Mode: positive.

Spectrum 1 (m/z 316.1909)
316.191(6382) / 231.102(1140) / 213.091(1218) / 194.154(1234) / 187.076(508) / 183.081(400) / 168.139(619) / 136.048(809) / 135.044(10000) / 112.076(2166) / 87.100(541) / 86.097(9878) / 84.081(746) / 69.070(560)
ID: Level 3: C19H25NO3 | [M+H]+ | piperettine or isomer | C1Oc2ccc(C=CCCCCC(=O)N3CCCCC3)cc2O1. Class: Benzodioxoles. It comes off at 307 s.
Annotated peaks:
  316.191 C19H26NO3+ (precursor)
  231.102 C14H15O3+ (C5H11N lost)
  213.091 C14H13O2+
  194.154 C12H20NO+
  187.076 C12H11O2+
  135.044 C8H7O2+
  112.076 C6H10NO+
  86.097 C5H12N+
  84.081 C5H10N+

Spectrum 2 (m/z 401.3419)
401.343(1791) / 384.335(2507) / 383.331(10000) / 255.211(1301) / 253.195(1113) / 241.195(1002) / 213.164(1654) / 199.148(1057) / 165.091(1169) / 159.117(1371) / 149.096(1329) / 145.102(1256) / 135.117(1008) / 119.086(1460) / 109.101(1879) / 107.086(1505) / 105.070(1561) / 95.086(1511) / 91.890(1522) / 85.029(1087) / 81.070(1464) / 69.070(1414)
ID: The ion is C27H45O2+. Likely class: Steroids and steroid derivatives. It comes off at 308 s.
Ranked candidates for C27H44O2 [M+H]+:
  cholesta-5,7-dien-3beta,25-diol, CC(CCCC(C)(C)O)C1CCC2C3=CC=C4CC(O)CCC4(C)C3CCC21C: 6%
  cholesta-5,7-dien-3beta,24S-diol, CC(C)C(O)CCC(C)C1CCC2C3=CC=C4CC(O)CCC4(C)C3CCC21C: 6%
  25-epoxycholesterol, CC(CCC1OC1(C)C)C1CCC2C3CC=C4CC(O)CCC4(C)C3CCC12C: 5%
  Colestolone, CC(C)CCCC(C)C1CC(=O)C2=C3CCC4CC(O)CCC4(C)C3CCC21C: 4%
  CC(C=O)CCCC(C)C1CCC2C3=CCC4CC(O)CCC4(C)C3CCC21C: 4%
  something else: 75%
Annotated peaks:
  401.343 C27H45O2+ (precursor)
  383.331 C27H43O+ (H2O lost)
  255.211 C19H27+
  241.195 C18H25+
  213.164 C16H21+
  199.148 C15H19+
  165.091 C10H13O2+
  159.117 C12H15+
  149.096 C10H13O+
  145.102 C11H13+
  135.117 C10H15+
  119.086 C9H11+
  109.101 C8H13+
  107.086 C8H11+
  105.070 C8H9+
  95.086 C7H11+
  85.029 C4H5O2+
  81.070 C6H9+
  69.070 C5H9+

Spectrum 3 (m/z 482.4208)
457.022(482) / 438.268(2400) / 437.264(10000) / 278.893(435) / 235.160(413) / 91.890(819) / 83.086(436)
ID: No confident match or formula. It comes off at 309 s.

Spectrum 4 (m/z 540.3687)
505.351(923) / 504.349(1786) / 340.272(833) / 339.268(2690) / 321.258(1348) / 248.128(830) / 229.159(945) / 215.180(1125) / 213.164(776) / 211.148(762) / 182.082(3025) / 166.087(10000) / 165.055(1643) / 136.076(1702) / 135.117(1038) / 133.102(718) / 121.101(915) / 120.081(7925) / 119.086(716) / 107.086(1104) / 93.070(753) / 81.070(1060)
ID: Level 2: Phenylalanine conjugated chenodeoxycholic acid | C33H49NO5 | [M+H]+ | CC(CCC(=O)NC(Cc1ccccc1)C(=O)O)C1CCC2C3C(O)CC4CC(O)CCC4(C)C3CCC12C The spectrum does not separate it from Phe-DCA (CC(CCC(=O)NC(Cc1ccccc1)C(=O)O)C1CCC2C3CCC4CC(O)CCC4(C)C3CC(O)C12C). Class: Lipids and lipid-like molecules / Steroids and steroid derivatives. It comes off at 310 s.
Annotated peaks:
  504.349 C33H46NO3+ (2 H2O lost)
  339.268 C24H35O+
  321.258 C24H33+
  248.128 C14H18NO3+
  229.159 C16H21O+
  215.180 C16H23+
  213.164 C16H21+
  211.148 C16H19+
  182.082 C9H12NO3+
  166.087 C9H12NO2+
  165.055 C9H9O3+
  136.076 C8H10NO+
  135.117 C10H15+
  133.102 C10H13+
  121.101 C9H13+
  120.081 C8H10N+
  119.086 C9H11+
  107.086 C8H11+
  93.070 C7H9+
  81.070 C6H9+

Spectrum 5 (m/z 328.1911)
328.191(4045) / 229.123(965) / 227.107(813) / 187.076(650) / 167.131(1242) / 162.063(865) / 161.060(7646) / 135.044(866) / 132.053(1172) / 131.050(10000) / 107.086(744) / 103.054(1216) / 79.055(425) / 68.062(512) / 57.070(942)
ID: The ion is C20H26NO3+. Likely class: Benzodioxoles. It comes off at 312 s.
Annotated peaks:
  328.191 C20H26NO3+ (precursor)
  229.123 C15H17O2+ (C5H9NO lost)
  227.107 C15H15O2+
  187.076 C12H11O2+
  161.060 C10H9O2+
  135.044 C8H7O2+
  131.050 C9H7O+
  107.086 C8H11+
  103.054 C8H7+
  79.055 C6H7+
  57.070 C4H9+

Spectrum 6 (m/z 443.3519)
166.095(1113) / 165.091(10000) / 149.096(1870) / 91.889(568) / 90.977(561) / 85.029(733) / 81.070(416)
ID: The ion is C29H47O3+. Likely class: Prenol lipids. It comes off at 316 s.
Ranked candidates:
  13'-carboxy-alpha-tocopherol, Cc1c(C)c2c(c(C)c1O)CCC(C)(CCCC(C)CCCC(C)CCCC(C)C(=O)O)O2 as [M+H-H2O]+: 9%
  CC(C)=CCCC(C)=CCCC(C)=CCCC(C)(O)CCc1c(C)c(C)c(O)c(O)c1C as [M+H]+: 6%
  CC(C)=CCCC(C)=CCCC(C)=CCCC(C)(O)CCc1c(C)c(O)c(C)c(C)c1O as [M+H]+: 6%
  CC(C)=CCCC(C)=CCCC(C)=CCCC(C)(O)CCc1c(C)c(C)c(C)c(O)c1O as [M+H]+: 5%
  something else: 74%
Annotated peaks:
  165.091 C10H13O2+
  149.096 C10H13O+
  85.029 C4H5O2+
  81.070 C6H9+

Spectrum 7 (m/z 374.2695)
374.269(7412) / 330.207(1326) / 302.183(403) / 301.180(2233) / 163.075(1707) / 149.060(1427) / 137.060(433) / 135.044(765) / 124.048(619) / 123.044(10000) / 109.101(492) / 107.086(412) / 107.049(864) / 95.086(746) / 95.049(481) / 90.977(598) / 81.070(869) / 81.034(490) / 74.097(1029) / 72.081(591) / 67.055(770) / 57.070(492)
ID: Likely formula C23H35NO3 ([M+H]+, ion C23H36NO3+). Likely class: Phenols. It comes off at 319 s.
Ranked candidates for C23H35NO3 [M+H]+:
  CC(C)CNC(=O)C=CC=CCCCCCCCCc1ccc(O)c(O)c1 (in silico): 20%
  something else: 80%
Annotated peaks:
  374.269 C23H36NO3+ (precursor)
  330.207 C20H28NO3+ (C3H8 lost)
  301.180 C19H25O3+ (C4H11N lost)
  163.075 C10H11O2+
  149.060 C9H9O2+
  137.060 C8H9O2+
  135.044 C8H7O2+
  123.044 C7H7O2+
  109.101 C8H13+
  107.086 C8H11+
  107.049 C7H7O+
  95.086 C7H11+
  95.049 C6H7O+
  81.070 C6H9+
  81.034 C5H5O+
  74.097 C4H12N+
  72.081 C4H10N+
  67.055 C5H7+
  57.070 C4H9+

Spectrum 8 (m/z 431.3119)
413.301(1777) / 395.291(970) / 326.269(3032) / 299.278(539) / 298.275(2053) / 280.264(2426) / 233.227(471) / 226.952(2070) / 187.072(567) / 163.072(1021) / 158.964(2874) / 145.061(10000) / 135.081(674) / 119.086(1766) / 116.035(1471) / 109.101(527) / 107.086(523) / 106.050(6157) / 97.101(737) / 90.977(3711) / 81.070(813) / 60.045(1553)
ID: Likely formula C22H42N2O6 ([M+H]+, ion C22H43N2O6+). Likely class: Carboxylic acids and derivatives. It comes off at 322 s.
Ranked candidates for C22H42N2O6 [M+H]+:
  N-3-hydroxy-13-methyl-hexadecanoyl glycyl-serine, CC(C)CCCCCCCCCCCC(O)CC(=O)NCC(=O)NC(CO)C(=O)O: 30%
  CCCCCCCCCCCCCCC(O)CC(=O)NCC(=O)NC(CO)C(=O)O (in silico): 3%
  CCCC(C)CCCCCCCCCC(O)CC(=O)NCC(=O)NC(CO)C(=O)O: 3%
  something else: 64%
Annotated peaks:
  413.301 C22H41N2O5+ (H2O lost)
  395.291 C22H39N2O4+ (2 H2O lost)
  326.269 C19H36NO3+
  298.275 C18H36NO2+
  280.264 C18H34NO+
  233.227 C17H29+
  187.072 C7H11N2O4+
  163.072 C5H11N2O4+
  145.061 C5H9N2O3+
  135.081 C9H11O+
  119.086 C9H11+
  116.035 C4H6NO3+
  109.101 C8H13+
  107.086 C8H11+
  106.050 C3H8NO3+
  97.101 C7H13+
  81.070 C6H9+
  60.045 C2H6NO+

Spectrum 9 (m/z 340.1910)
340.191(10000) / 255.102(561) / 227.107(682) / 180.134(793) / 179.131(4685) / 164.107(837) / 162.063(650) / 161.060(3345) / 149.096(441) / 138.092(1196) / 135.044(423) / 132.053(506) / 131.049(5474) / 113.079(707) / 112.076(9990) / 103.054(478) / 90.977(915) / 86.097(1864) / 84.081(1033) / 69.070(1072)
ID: The ion is C21H26NO3+. Likely class: Benzodioxoles. It comes off at 323 s.
Annotated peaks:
  340.191 C21H26NO3+ (precursor)
  255.102 C16H15O3+ (C5H11N lost)
  227.107 C15H15O2+
  179.131 C11H17NO+•
  164.107 C10H14NO+
  161.060 C10H9O2+
  149.096 C10H13O+
  138.092 C8H12NO+
  135.044 C8H7O2+
  131.049 C9H7O+
  112.076 C6H10NO+
  103.054 C8H7+
  86.097 C5H12N+
  84.081 C5H10N+
  69.070 C5H9+

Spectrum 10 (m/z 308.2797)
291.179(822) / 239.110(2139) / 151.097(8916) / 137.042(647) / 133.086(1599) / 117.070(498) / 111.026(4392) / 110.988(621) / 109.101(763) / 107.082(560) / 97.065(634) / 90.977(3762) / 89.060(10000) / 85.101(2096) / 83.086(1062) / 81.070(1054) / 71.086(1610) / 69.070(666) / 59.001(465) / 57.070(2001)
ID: Likely formula C16H34O4 ([M+NH4]+, ion C16H38NO4+). Likely class: Organooxygen compounds. It comes off at 324 s.
Ranked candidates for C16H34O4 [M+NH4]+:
  2-[2-(2-decoxyethoxy)ethoxy]ethanol, CCCCCCCCCCOCCOCCOCCO: 48%
  2-[2-[2-(7-methylnonoxy)ethoxy]ethoxy]ethanol, CCC(C)CCCCCCOCCOCCOCCO: 5%
  2-[2-[2-(8-methylnonoxy)ethoxy]ethoxy]ethanol, CC(C)CCCCCCCOCCOCCOCCO: 4%
  something else: 43%
Annotated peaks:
  151.097 C6H15O4+
  109.101 C8H13+
  97.065 C6H9O+
  85.101 C6H13+
  83.086 C6H11+
  81.070 C6H9+
  71.086 C5H11+
  69.070 C5H9+
  57.070 C4H9+

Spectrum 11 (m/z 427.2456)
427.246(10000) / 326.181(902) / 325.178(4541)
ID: Level 2: lovastatin | C24H36O5 | [M+Na]+ | CCC(C)C(=O)OC1CC(C)C=C2C=CC(C)C(CCC3CC(O)CC(=O)O3)C21. Class: Lactones. It comes off at 325 s.
Annotated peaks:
  427.246 C24H36NaO5+ (precursor)
  325.178 C19H26NaO3+

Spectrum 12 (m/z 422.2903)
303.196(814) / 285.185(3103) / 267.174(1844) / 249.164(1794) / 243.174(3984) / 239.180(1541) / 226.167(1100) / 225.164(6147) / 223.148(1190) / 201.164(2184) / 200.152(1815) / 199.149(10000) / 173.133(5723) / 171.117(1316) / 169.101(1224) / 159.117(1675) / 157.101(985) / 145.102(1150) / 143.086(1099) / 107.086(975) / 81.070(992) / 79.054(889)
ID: [M+NH4]+, C24H36O5, CCC(C)C(=O)OC1CC(C)C=C2C=CC(C)C(CCC3CC(O)CC(=O)O3)C21, lovastatin [level 2]. Compound class: Organoheterocyclic compounds > Lactones. It comes off at 325 s.
Annotated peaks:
  303.196 C19H27O3+
  243.174 C17H23O+
  225.164 C17H21+
  223.148 C17H19+
  201.164 C15H21+
  199.149 C15H19+
  173.133 C13H17+
  171.117 C13H15+
  169.101 C13H13+
  159.117 C12H15+
  157.101 C12H13+
  145.102 C11H13+
  143.086 C11H11+
  107.086 C8H11+
  81.070 C6H9+
  79.054 C6H7+

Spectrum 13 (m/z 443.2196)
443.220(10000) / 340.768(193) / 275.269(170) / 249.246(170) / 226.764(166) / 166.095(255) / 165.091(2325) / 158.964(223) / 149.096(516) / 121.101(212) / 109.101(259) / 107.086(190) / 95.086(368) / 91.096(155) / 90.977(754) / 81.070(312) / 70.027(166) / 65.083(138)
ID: [M+K]+ of C24H36O5: lovastatin, CCC(C)C(=O)OC1CC(C)C=C2C=CC(C)C(CCC3CC(O)CC(=O)O3)C21, or an isomer much like it. Another ion of the same compound would help confirm this. It comes off at 326 s.
Annotated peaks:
  443.220 C24H36KO5+ (precursor)
  165.091 C10H13O2+
  149.096 C10H13O+
  121.101 C9H13+
  109.101 C8H13+
  107.086 C8H11+
  95.086 C7H11+
  81.070 C6H9+

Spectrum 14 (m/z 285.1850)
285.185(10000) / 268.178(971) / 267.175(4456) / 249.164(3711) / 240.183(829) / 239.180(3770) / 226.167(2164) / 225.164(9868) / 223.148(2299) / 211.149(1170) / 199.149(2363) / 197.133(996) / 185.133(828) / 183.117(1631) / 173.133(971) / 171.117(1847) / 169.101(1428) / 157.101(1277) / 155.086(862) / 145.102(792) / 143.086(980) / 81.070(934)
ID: The ion is C19H25O2+. Possibly an in-source product of scan 12. It comes off at 326 s.
Annotated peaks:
  285.185 C19H25O2+ (precursor)
  267.175 C19H23O+ (H2O lost)
  249.164 C19H21+ (2 H2O lost)
  239.180 C18H23+ (CH2O2 lost)
  225.164 C17H21+ (C2H4O2 lost)
  223.148 C17H19+ (C2H6O2 lost)
  211.149 C16H19+ (C3H6O2 lost)
  199.149 C15H19+ (C4H6O2 lost)
  197.133 C15H17+ (C4H8O2 lost)
  185.133 C14H17+
  183.117 C14H15+
  173.133 C13H17+
  171.117 C13H15+
  169.101 C13H13+
  157.101 C12H13+
  155.086 C12H11+
  145.102 C11H13+
  143.086 C11H11+
  81.070 C6H9+

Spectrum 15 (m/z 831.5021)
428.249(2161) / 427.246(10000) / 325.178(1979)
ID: The ion is C48H72NaO10+. It comes off at 327 s.
Annotated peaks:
  427.246 C24H36NaO5+
  325.178 C19H26NaO3+

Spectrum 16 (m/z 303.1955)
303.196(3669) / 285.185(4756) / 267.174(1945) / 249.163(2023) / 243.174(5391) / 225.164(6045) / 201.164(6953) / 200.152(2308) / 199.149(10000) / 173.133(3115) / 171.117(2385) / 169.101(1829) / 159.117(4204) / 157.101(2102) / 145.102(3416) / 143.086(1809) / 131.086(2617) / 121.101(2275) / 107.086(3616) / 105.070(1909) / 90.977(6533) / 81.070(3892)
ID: Likely formula C19H26O3 ([M+H]+, ion C19H27O3+). It comes off at 327 s.
Ranked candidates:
  CC1C=C2C=CC(C)C(C=CC3CC(O)CC(=O)O3)C2CC1 as [M+H]+ (in silico): 11%
  Monacolin J, CC1C=C2C=CC(C)C(CCC3CC(O)CC(=O)O3)C2C(O)C1 as [M+H-H2O]+: 4%
  something else: 85%
Annotated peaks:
  303.196 C19H27O3+ (precursor)
  285.185 C19H25O2+ (H2O lost)
  267.174 C19H23O+ (2 H2O lost)
  249.163 C19H21+ (3 H2O lost)
  243.174 C17H23O+ (C2H4O2 lost)
  225.164 C17H21+ (C2H6O3 lost)
  201.164 C15H21+
  199.149 C15H19+
  173.133 C13H17+
  171.117 C13H15+
  169.101 C13H13+
  159.117 C12H15+
  157.101 C12H13+
  145.102 C11H13+
  143.086 C11H11+
  131.086 C10H11+
  121.101 C9H13+
  107.086 C8H11+
  105.070 C8H9+
  81.070 C6H9+

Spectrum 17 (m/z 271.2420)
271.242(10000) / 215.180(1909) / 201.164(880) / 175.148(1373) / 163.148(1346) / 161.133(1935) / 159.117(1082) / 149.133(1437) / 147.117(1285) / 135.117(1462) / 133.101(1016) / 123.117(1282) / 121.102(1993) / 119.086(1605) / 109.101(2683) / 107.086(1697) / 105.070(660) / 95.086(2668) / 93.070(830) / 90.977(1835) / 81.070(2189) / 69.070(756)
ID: The ion is C20H31+. It comes off at 329 s.
Annotated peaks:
  271.242 C20H31+ (precursor)
  215.180 C16H23+ (C4H8 lost)
  201.164 C15H21+ (C5H10 lost)
  175.148 C13H19+ (C7H12 lost)
  163.148 C12H19+
  161.133 C12H17+
  159.117 C12H15+
  149.133 C11H17+
  147.117 C11H15+
  135.117 C10H15+
  133.101 C10H13+
  123.117 C9H15+
  121.102 C9H13+
  119.086 C9H11+
  109.101 C8H13+
  107.086 C8H11+
  105.070 C8H9+
  95.086 C7H11+
  93.070 C7H9+
  81.070 C6H9+
  69.070 C5H9+

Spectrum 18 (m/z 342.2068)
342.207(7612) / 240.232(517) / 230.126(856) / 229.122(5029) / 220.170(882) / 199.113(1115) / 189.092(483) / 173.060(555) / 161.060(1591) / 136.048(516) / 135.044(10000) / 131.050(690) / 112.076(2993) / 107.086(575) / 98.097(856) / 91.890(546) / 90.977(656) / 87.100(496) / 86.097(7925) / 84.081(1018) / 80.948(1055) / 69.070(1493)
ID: C21H27NO3, seen as [M+H]+. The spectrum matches Pipernonaline, O=C(C=CCCCCC=Cc1ccc2c(c1)OCO2)N1CCCCC1 (MSI level 2). Compound class: Benzodioxoles. It comes off at 330 s.
Annotated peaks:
  342.207 C21H28NO3+ (precursor)
  229.122 C15H17O2+
  220.170 C14H22NO+
  199.113 C14H15O+
  189.092 C12H13O2+
  173.060 C11H9O2+
  161.060 C10H9O2+
  135.044 C8H7O2+
  131.050 C9H7O+
  112.076 C6H10NO+
  107.086 C8H11+
  98.097 C6H12N+
  86.097 C5H12N+
  84.081 C5H10N+ tetrahydropyridinium (piperidine type)
  69.070 C5H9+

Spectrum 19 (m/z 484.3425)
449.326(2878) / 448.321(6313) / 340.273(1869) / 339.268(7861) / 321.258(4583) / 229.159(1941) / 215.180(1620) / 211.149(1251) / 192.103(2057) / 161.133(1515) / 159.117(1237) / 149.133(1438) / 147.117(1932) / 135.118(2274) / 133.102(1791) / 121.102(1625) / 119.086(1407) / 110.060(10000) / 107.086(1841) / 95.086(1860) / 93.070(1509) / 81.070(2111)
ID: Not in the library, but it fragments like Phe-HDCA (CC(CCC(=O)NC(Cc1ccccc1)C(=O)O)C1CCC2C3CC(O)C4CC(O)CCC4(C)C3CCC12C) offset by -56.0262 = -C3H4O. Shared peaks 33, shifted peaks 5. So [M+H]+ of C30H45NO4. The scaffold is a hypothesis. It comes off at 331 s.
Annotated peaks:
  448.321 C30H42NO2+ (2 H2O lost)
  339.268 C24H35O+
  321.258 C24H33+
  229.159 C16H21O+
  215.180 C16H23+
  211.149 C16H19+
  192.103 C11H14NO2+
  161.133 C12H17+
  159.117 C12H15+
  149.133 C11H17+
  147.117 C11H15+
  135.118 C10H15+
  133.102 C10H13+
  121.102 C9H13+
  119.086 C9H11+
  110.060 C6H8NO+
  107.086 C8H11+
  95.086 C7H11+
  93.070 C7H9+
  81.070 C6H9+

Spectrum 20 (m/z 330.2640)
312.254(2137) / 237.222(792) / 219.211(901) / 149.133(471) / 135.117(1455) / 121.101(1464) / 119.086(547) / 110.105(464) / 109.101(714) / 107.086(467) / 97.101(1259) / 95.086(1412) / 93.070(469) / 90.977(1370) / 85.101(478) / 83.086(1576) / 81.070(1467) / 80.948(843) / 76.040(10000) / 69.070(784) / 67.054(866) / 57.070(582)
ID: Formula C18H35NO4, ion [M+H]+. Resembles 3-hydroxyhexadecanoyl glycine (CCCCCCCCCCCCCC(O)CC(=O)NCC(=O)O) but not peak for peak; possibly an isomer. Chain isomers are possible. Compound class: Carboxylic acids and derivatives. It comes off at 331 s.
Annotated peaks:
  312.254 C18H34NO3+ (H2O lost)
  237.222 C16H29O+ (C2H7NO3 lost)
  219.211 C16H27+
  149.133 C11H17+
  135.117 C10H15+
  121.101 C9H13+
  109.101 C8H13+
  107.086 C8H11+
  97.101 C7H13+
  95.086 C7H11+
  93.070 C7H9+
  85.101 C6H13+
  83.086 C6H11+
  81.070 C6H9+
  76.040 C2H6NO2+
  69.070 C5H9+
  67.054 C5H7+
  57.070 C4H9+

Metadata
Species: Homo sapiens
Mass spectrometer: Q Exactive
Preparation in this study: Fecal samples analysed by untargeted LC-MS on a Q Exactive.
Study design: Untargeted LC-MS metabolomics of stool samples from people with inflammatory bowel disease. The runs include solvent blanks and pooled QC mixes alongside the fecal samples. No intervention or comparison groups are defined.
Clinical group: inflammatory bowel disease
Material: feces
Title: IBD Stool Samples Metabolomics
